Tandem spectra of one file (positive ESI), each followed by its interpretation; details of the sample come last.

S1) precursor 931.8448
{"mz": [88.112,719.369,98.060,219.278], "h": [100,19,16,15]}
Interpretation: The ion is C58H111N2O6+. Another ion of the same compound would help confirm this.

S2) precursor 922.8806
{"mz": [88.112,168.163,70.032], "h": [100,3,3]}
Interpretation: The ion is C58H116NO6+. Class: Glycerolipids.

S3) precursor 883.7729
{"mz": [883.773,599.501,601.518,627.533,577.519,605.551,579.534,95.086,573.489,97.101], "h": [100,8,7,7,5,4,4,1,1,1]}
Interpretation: Peaks explained: 627.533 C39H72NaO4+, 599.501 C37H68NaO4+, 573.489 C37H65O4+, 95.086 C7H11+. Ion C55H104NaO6+, likely [M+Na]+ of C55H104O6; structure open. Class: Glycerolipids.

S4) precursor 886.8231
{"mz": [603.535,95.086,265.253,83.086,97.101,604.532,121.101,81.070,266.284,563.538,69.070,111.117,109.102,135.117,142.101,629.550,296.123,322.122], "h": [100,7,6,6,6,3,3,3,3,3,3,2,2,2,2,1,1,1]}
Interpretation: Assigned ions: 603.535 C39H71O4+, 265.253 C18H33O+, 95.086 C7H11+, 83.086 C6H11+. Ion formula probably C57H108NO5+.

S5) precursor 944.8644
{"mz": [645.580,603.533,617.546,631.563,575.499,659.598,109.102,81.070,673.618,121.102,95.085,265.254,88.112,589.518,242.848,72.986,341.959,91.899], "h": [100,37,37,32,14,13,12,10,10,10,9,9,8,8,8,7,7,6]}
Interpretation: Assigned ions: 659.598 C43H79O4+, 645.580 C42H77O4+, 603.533 C39H71O4+. Lipid: TG 57:3 (C60H110O6, [M+NH4]+).

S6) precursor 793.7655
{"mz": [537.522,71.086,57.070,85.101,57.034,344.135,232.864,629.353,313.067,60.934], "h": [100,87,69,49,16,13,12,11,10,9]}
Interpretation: Ion C51H101O5+, likely [M+H]+ of C51H100O5; structure open. Class: Glycerolipids.

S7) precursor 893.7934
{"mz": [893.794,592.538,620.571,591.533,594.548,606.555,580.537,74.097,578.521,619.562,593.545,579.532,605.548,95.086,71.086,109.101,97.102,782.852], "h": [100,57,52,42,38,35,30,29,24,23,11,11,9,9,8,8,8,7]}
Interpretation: Ion formula probably C57H106NaO5+.

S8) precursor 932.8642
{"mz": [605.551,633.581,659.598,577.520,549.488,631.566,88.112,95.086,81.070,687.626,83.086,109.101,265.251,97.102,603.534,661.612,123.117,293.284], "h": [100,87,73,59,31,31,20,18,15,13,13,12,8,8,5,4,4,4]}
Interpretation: Peaks explained: 659.598 C43H79O4+, 633.581 C41H77O4+, 605.551 C39H73O4+, 577.520 C37H69O4+. The ion is C59H114NO6+. Class: Glycerolipids.

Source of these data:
Source: Homo sapiens
Instrument: Thermo Q Exactive Orbitrap
Genotype: wild type control
Material: prostate cancer cells
Strain: 22Rv1
Extract: butanol-methanol 1:1
Run details: chromatography: Reversed phase; Acquity CSH C18 (100 x 2.1mm, 1.7um); condition: 22rv1_CTL
Data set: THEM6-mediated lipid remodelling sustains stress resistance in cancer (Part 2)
